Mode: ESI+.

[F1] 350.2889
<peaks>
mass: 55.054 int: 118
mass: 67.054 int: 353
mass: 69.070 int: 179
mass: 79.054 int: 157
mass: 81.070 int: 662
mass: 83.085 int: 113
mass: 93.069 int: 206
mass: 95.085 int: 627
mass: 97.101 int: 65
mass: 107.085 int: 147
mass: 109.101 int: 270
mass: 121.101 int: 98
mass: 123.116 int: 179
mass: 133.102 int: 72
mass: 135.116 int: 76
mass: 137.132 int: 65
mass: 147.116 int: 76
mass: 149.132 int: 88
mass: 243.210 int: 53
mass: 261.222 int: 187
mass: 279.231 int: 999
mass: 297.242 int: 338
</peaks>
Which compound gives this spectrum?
C18H40NO5+; most likely C18H36O5 as [M+NH4]+. No structure assigned. Class: Fatty Acyls. Retention 5.5 min.
Assigned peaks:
- 297.242 = C18H33O3+ (2 H2O + NH3 lost)
- 279.231 = C18H31O2+ (H9NO3 lost)
- 149.132 = C11H17+
- 147.116 = C11H15+
- 137.132 = C10H17+
- 135.116 = C10H15+
- 133.102 = C10H13+
- 123.116 = C9H15+
- 121.101 = C9H13+
- 109.101 = C8H13+
- 107.085 = C8H11+
- 97.101 = C7H13+
- 95.085 = C7H11+
- 93.069 = C7H9+
- 83.085 = C6H11+
- 81.070 = C6H9+
- 79.054 = C6H7+
- 69.070 = C5H9+
- 67.054 = C5H7+
- 55.054 = C4H7+
Chance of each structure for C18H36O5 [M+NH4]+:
- Isophloionolic acid, O=C(O)CCCCCCCC(O)C(O)CCCCCCCCO (19%)
- other (81%)

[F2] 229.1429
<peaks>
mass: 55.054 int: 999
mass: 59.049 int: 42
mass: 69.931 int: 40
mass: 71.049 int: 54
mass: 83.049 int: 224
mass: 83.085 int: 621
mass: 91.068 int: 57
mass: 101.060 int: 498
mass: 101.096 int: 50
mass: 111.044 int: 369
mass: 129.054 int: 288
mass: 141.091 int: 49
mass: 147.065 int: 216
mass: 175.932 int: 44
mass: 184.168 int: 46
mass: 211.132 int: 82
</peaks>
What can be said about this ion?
Ion formula C12H21O4+; adduct and structure open. Retention 5.5 min.
Assigned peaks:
- 211.132 = C12H19O3+ (H2O lost)
- 147.065 = C6H11O4+ (C6H10 lost)
- 141.091 = C8H13O2+ (C4H8O2 lost)
- 129.054 = C6H9O3+
- 111.044 = C6H7O2+
- 101.096 = C6H13O+
- 101.060 = C5H9O2+
- 83.085 = C6H11+
- 83.049 = C5H7O+
- 71.049 = C4H7O+
- 59.049 = C3H7O+
- 55.054 = C4H7+

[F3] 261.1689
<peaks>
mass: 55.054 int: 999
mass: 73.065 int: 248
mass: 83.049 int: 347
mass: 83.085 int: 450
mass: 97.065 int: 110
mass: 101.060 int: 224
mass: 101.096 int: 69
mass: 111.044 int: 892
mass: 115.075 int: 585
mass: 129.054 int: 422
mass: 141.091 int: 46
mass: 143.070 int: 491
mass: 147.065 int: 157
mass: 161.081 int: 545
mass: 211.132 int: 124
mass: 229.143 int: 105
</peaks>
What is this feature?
C13H25O5+; most likely C13H24O5 as [M+H]+. No structure assigned. Retention 5.5 min.
Assigned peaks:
- 229.143 = C12H21O4+ (CH4O lost)
- 211.132 = C12H19O3+ (CH6O2 lost)
- 161.081 = C7H13O4+
- 147.065 = C6H11O4+
- 143.070 = C7H11O3+
- 141.091 = C8H13O2+
- 129.054 = C6H9O3+
- 115.075 = C6H11O2+
- 111.044 = C6H7O2+
- 101.096 = C6H13O+
- 101.060 = C5H9O2+
- 97.065 = C6H9O+
- 83.085 = C6H11+
- 83.049 = C5H7O+
- 73.065 = C4H9O+
- 55.054 = C4H7+
Chance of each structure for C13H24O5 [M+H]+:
- 6-O-(6-hydroxyhexyl) 1-O-methyl hexanedioate, COC(=O)CCCCC(=O)OCCCCCCO (45%)
- O=C(O)CCCCCC(=O)OCCCCCCO (in silico) (6%)
- other (49%)

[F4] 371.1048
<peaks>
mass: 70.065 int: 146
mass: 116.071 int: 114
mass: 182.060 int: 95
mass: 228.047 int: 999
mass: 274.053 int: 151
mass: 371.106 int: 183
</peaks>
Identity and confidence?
Ion formula C19H19N2O4S+; adduct and structure open. Class: Carboxylic acids and derivatives. Retention 5.5 min.
Assigned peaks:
- 371.106 = precursor
- 274.053 = C14H12NO3S+ (C5H7NO lost)
- 228.047 = C13H10NOS+
- 182.060 = C12H8NO+
- 116.071 = C5H10NO2+
- 70.065 = C4H8N+

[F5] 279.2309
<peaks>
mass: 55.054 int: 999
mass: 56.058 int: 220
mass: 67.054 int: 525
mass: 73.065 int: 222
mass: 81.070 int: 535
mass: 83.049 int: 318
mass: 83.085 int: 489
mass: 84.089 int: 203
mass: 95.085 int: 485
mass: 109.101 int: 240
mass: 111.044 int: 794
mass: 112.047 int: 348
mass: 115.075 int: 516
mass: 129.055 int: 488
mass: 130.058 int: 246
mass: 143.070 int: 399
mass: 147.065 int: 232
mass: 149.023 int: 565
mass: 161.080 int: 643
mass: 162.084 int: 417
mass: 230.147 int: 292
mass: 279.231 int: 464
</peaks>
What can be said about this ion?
Ion formula C18H31O2+; adduct and structure open. Retention 5.5 min.
Assigned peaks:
- 279.231 = precursor
- 115.075 = C6H11O2+
- 111.044 = C6H7O2+
- 109.101 = C8H13+
- 95.085 = C7H11+
- 83.085 = C6H11+
- 83.049 = C5H7O+
- 81.070 = C6H9+
- 73.065 = C4H9O+
- 67.054 = C5H7+
- 55.054 = C4H7+

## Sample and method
Organism or sample type: Mus musculus
Mass spectrometer: Q Exactive
Preparation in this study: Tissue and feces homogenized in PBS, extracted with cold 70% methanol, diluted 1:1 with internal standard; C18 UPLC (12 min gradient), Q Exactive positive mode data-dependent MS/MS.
Material: cecum
Extract: 70% methanol
Genotype: wild type
Title: BAAT knockout mouse metabolome
